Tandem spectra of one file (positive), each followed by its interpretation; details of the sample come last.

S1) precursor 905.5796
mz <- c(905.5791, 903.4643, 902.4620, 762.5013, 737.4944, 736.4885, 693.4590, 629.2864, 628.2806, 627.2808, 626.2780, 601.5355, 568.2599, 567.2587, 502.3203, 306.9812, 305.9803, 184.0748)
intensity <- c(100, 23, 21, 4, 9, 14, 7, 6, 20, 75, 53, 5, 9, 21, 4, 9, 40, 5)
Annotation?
Unknown. Observed at 659 s.

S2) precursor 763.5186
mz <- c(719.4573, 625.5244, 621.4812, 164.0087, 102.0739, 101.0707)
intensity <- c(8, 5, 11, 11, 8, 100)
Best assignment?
Unknown. Observed at 714 s.

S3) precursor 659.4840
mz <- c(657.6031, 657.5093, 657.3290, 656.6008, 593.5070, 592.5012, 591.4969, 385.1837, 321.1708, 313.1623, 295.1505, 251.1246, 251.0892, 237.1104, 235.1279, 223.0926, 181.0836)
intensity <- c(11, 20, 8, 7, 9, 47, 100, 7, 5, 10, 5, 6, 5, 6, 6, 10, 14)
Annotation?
No annotation. Observed at 757 s.

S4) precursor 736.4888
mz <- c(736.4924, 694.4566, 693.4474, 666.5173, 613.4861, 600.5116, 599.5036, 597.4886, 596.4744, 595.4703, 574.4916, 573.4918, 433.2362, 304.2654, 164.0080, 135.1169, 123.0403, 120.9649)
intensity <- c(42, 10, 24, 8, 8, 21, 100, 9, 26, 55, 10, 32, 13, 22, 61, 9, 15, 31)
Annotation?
Ion formula C39H72NNaO8P+; adduct and structure open. Likely class: Glycerophospholipids. Estimated probability 0.97. Observed at 703 s.
Peaks:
- 736.4924: C39H72NNaO8P+ (precursor)
- 693.4474: C37H67NaO8P+ loss of C2H5N
- 600.5116: C35H71NO4P+
- 164.0080: C2H8NNaO4P+
- 135.1169: C10H15+
- 123.0403: C5H8NaO2+

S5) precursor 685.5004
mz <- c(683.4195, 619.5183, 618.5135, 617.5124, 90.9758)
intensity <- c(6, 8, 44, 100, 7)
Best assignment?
No confident match or formula. Observed at 760 s.

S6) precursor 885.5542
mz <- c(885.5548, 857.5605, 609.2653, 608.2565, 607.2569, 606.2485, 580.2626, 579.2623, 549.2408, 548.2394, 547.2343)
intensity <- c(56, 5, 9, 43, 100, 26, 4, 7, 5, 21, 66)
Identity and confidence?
Unassigned. Observed at 780 s.

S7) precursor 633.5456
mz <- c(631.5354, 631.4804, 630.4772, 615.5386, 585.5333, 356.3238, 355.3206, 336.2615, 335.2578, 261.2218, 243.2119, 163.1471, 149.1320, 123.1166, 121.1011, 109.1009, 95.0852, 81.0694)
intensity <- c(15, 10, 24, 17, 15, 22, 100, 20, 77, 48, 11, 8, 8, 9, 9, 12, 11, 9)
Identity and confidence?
Likely formula C40H72O5 ([M+H]+, ion C40H73O5+). Likely class: Glycerolipids. Estimated probability 0.98. Observed at 652 s.
Peaks:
- 355.3206: C22H43O3+
- 335.2578: C21H35O3+
- 163.1471: C12H19+
- 149.1320: C11H17+
- 123.1166: C9H15+
- 121.1011: C9H13+
- 109.1009: C8H13+
- 95.0852: C7H11+
- 81.0694: C6H9+

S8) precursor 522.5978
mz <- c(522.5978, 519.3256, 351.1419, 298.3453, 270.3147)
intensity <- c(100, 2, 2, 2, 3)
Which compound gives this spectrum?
Ion formula C36H76N+; adduct and structure open. Likely class: Organonitrogen compounds. Estimated probability 0.99. Observed at 646 s.
Peaks:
- 522.5978: C36H76N+ (precursor)
- 298.3453: C20H44N+
- 270.3147: C18H40N+

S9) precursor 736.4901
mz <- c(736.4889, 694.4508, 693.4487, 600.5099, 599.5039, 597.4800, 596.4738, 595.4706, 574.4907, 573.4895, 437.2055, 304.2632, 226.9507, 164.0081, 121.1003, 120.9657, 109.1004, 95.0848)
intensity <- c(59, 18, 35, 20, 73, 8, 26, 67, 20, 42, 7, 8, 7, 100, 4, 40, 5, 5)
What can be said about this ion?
Likely formula C39H72NO8P ([M+Na]+, ion C39H72NNaO8P+). Likely class: Glycerophospholipids. Estimated probability 0.98. Observed at 790 s.
Peaks:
- 736.4889: C39H72NNaO8P+ (precursor)
- 694.4508: C37H68NaO8P+•
- 437.2055: C21H35NaO6P+
- 304.2632: C20H34NO+
- 164.0081: C2H8NNaO4P+
- 121.1003: C9H13+
- 109.1004: C8H13+
- 95.0848: C7H11+

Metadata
Source given for the study: food metagenome
Instrument: maXis
Preparation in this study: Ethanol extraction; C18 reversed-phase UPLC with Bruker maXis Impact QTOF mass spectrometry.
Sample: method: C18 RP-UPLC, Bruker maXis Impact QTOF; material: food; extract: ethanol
Dataset: ONR - Human Diet - QTOF
Accession: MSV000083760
